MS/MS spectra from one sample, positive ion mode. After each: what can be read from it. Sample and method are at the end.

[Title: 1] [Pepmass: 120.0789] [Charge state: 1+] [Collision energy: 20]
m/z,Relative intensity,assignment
42.0331,0.129,C2H4N+ loss of C6H6
50.0143,0.149,
51.0223,0.834,C4H3+ loss of C4H7N
52.0171,0.040,
53.0377,1.000,C4H5+ loss of C4H5N
65.0390,0.086,C5H5+ loss of C3H5N
77.0384,0.073,C6H5+ loss of C2H5N
78.0449,0.040,
91.0522,0.142,C7H7+ loss of CH3N
103.0531,0.193,C8H7+ loss of NH3
120.0797,0.130,precursor
Result: Composition C8H10N+; not identified further. Observed at 303 s.

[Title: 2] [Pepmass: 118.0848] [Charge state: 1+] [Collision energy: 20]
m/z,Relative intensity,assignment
42.0337,1.000,C2H4N+ loss of C3H8O2
55.0527,0.833,C4H7+ loss of CH5NO2
72.0807,0.513,C4H10N+ loss of CH2O2
81.8904,0.115,
Result: Composition C5H12NO2+; not identified further. Likely class: Carboxylic acids and derivatives. Possibly formed in the source. Observed at 299 s.

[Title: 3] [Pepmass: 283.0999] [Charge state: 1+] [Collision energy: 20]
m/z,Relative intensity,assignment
110.0331,0.118,C4H4N3O+
151.0593,1.000,
Result: Ion C11H15N4O5+, likely [M+H]+ of C11H14N4O5; structure open. Likely class: Purine nucleosides. Observed at 309 s.
Possible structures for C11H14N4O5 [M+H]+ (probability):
- 1-Methylinosine, Cn1cnc2c(ncn2C2OC(CO)C(O)C2O)c1=O, p=14%
- 6-O-methylinosine, COc1ncnc2c1ncn2C1OC(CO)C(O)C1O, p=9%
- something else, p=77%

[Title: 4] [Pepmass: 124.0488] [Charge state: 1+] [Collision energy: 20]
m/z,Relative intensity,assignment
42.0334,1.000,C2H4N+ loss of C3H2N2O
43.0291,0.070,
52.0164,0.072,C3H2N+ loss of C2H4N2O
53.0116,0.067,C2HN2+ loss of C3H5NO
53.0387,0.081,C4H5+ loss of CHN3O
53.9955,0.065,C2NO+ loss of C3H6N2
54.0326,0.079,C3H4N+ loss of C2H2N2O
55.0279,0.670,C2H3N2+ loss of C3H3NO
56.0125,0.130,C2H2NO+ loss of C3H4N2
56.0482,0.047,C3H6N+ loss of C2N2O
67.0282,0.663,C3H3N2+ loss of C2H3NO
68.0486,0.054,C4H6N+ loss of CN2O
69.0066,0.074,C2HN2O+ loss of C3H5N
69.0434,0.418,C3H5N2+ loss of C2HNO
Result: Ion C5H6N3O+, likely [M+H]+ of C5H5N3O; structure open. Observed at 300 s.

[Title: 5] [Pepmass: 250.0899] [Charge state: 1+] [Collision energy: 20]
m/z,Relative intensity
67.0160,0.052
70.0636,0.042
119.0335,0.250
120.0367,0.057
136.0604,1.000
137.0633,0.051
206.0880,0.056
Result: Not annotated. Observed at 308 s.

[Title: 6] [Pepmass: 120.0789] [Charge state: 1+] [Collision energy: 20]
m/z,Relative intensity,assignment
42.0328,0.197,C2H4N+ loss of C6H6
50.0148,0.180,
51.0224,1.000,C4H3+ loss of C4H7N
53.0011,0.053,
53.0377,0.565,C4H5+ loss of C4H5N
54.0330,0.076,C3H4N+ loss of C5H6
55.0167,0.065,
65.0379,0.217,C5H5+ loss of C3H5N
77.0373,0.081,C6H5+ loss of C2H5N
91.0520,0.115,C7H7+ loss of CH3N
93.0682,0.066,C7H9+ loss of HCN
103.0526,0.217,C8H7+ loss of NH3
118.0621,0.051,
120.0791,0.160,precursor
Result: Composition C8H10N+; not identified further. Observed at 305 s.

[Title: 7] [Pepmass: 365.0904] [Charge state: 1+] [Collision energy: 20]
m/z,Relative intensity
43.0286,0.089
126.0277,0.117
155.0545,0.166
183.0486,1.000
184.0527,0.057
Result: Composition C12H13N8O6+; not identified further. Likely class: Imidazopyrimidines. Observed at 300 s.

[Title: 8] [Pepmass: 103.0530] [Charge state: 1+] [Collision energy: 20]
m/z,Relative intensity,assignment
43.0528,0.046,
50.0137,0.388,
51.0220,0.596,C4H3+ loss of C4H4
53.0013,0.068,
53.0380,1.000,C4H5+ loss of C4H2
77.0379,0.212,C6H5+ loss of C2H2
Result: Tentative composition C8H7+. Observed at 305 s.

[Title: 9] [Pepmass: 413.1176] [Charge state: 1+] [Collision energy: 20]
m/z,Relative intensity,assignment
44.0492,0.043,C2H6N+
58.9942,0.042,C2H3S+
130.0480,0.047,
136.0598,1.000,
137.0621,0.073,
162.0194,0.098,
413.1173,0.048,precursor
Result: Ion C15H21N6O6S+, likely [M+H]+ of C15H20N6O6S; structure open. Likely class: 5'-deoxyribonucleosides. Observed at 304 s.
Possible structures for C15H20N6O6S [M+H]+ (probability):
- CC(=O)NC(CSCC1OC(n2cnc3c(N)ncnc32)C(O)C1O)C(=O)O (in silico), p=22%
- something else, p=78%

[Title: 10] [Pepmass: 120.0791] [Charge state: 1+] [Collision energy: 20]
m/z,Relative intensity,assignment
41.0380,0.049,C3H5+ loss of C5H5N
42.0334,0.172,C2H4N+ loss of C6H6
50.0139,0.250,
51.0224,1.000,C4H3+ loss of C4H7N
53.0015,0.066,
53.0379,0.707,C4H5+ loss of C4H5N
55.0177,0.074,
55.0332,0.041,
65.0376,0.201,C5H5+ loss of C3H5N
77.0372,0.152,C6H5+ loss of C2H5N
103.0522,0.329,C8H7+ loss of NH3
120.0786,0.173,precursor
Result: Composition C8H10N+; not identified further. Observed at 304 s.

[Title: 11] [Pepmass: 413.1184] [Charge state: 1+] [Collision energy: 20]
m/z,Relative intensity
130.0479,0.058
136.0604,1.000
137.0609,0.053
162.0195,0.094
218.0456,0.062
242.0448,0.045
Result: Ion C15H21N6O6S+, likely [M+H]+ of C15H20N6O6S; structure open. Likely class: 5'-deoxyribonucleosides. Observed at 305 s.
Possible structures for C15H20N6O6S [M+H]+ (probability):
- CC(=O)NC(CSCC1OC(n2cnc3c(N)ncnc32)C(O)C1O)C(=O)O (in silico), p=22%
- something else, p=78%

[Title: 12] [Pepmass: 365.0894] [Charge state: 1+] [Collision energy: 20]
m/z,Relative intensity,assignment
43.0284,0.125,
55.0283,0.057,C2H3N2+
126.0279,0.090,
155.0543,0.139,
167.0541,0.072,
183.0490,1.000,
184.0514,0.077,
Result: Composition C12H13N8O6+; not identified further. Likely class: Imidazopyrimidines. Observed at 298 s.

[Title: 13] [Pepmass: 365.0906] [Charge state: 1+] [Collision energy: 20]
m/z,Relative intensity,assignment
43.0285,0.107,
55.0280,0.045,C2H3N2+
126.0276,0.143,
152.0076,0.041,
155.0539,0.214,
167.0542,0.050,
183.0490,1.000,
184.0516,0.058,
Result: Composition C12H13N8O6+; not identified further. Likely class: Imidazopyrimidines. Observed at 299 s.

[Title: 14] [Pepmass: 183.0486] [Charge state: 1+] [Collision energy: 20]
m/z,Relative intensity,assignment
43.0286,1.000,
53.0126,0.105,C2HN2+
55.0279,0.380,C2H3N2+
55.0532,0.062,C4H7+
70.0395,0.243,
74.0554,0.053,
100.0746,0.074,
124.0735,0.178,
126.0274,0.429,C4H4N3O2+ loss of C2H3NO
128.0436,0.077,C4H6N3O2+ loss of C2HNO
140.0439,0.056,C5H6N3O2+ loss of HNCO
152.0084,0.100,
155.0544,0.450,C5H7N4O2+ loss of CO
183.0485,0.674,precursor
Result: Composition C6H7N4O3+; not identified further. Likely class: Imidazopyrimidines. Observed at 300 s.

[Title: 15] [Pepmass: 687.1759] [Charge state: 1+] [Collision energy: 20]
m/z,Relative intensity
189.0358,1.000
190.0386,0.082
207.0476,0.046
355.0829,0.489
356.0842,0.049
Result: Unassigned. Observed at 304 s.

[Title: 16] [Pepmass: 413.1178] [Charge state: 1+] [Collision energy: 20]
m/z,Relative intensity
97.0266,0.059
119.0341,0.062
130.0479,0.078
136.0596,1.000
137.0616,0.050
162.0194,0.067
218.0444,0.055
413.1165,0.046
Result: Ion C15H21N6O6S+, likely [M+H]+ of C15H20N6O6S; structure open. Likely class: 5'-deoxyribonucleosides. Observed at 307 s.
Possible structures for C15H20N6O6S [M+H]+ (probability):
- CC(=O)NC(CSCC1OC(n2cnc3c(N)ncnc32)C(O)C1O)C(=O)O (in silico), p=22%
- something else, p=78%

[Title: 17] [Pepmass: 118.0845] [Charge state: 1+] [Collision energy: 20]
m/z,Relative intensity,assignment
50.0137,0.130,
55.0536,1.000,C4H7+ loss of CH5NO2
62.0147,0.292,
67.8906,0.056,
72.0795,0.323,C4H10N+ loss of CH2O2
91.0521,0.267,
Result: Composition C5H12NO2+; not identified further. Possibly formed in the source. Observed at 300 s.

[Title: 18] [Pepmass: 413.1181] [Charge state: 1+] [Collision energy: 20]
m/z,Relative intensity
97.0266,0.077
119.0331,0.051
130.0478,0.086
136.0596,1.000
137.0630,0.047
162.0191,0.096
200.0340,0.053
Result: Ion C15H21N6O6S+, likely [M+H]+ of C15H20N6O6S; structure open. Likely class: 5'-deoxyribonucleosides. Observed at 306 s.
Possible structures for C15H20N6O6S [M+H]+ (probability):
- CC(=O)NC(CSCC1OC(n2cnc3c(N)ncnc32)C(O)C1O)C(=O)O (in silico), p=22%
- something else, p=78%

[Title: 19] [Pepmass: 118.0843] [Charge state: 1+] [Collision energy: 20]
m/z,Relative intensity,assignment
42.0326,0.461,C2H4N+ loss of C3H8O2
50.0143,0.434,
52.0296,0.121,
55.0548,0.412,C4H7+ loss of CH5NO2
56.0493,0.088,C3H6N+ loss of C2H6O2
58.9934,0.077,
65.0385,0.192,C5H5+ loss of 2 H2O + NH3
72.0794,1.000,C4H10N+ loss of CH2O2
118.0807,0.280,
Result: Composition C5H12NO2+; not identified further. Likely class: Carboxylic acids and derivatives. Possibly formed in the source. Observed at 300 s.

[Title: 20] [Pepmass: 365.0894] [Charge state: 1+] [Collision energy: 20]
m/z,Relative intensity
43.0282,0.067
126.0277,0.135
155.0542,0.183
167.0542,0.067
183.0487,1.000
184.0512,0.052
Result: Composition C12H13N8O6+; not identified further. Likely class: Imidazopyrimidines. Observed at 299 s.

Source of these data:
Organism or sample type: Homo sapiens
Acquired on: Bruker TIMS tof MS
Preparation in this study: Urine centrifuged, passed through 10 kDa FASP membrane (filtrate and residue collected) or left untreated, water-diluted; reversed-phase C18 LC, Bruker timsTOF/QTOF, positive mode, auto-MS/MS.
This injection: extract: untreated raw urine; material: urine; factor: Metabolite peak Area; sample source: Urine; chromatography: Reversed phase; Bruker Intensity Solo 1.8 C18-2 (2.1 × 100 mm 1.8 μm 90 Å)
Dataset: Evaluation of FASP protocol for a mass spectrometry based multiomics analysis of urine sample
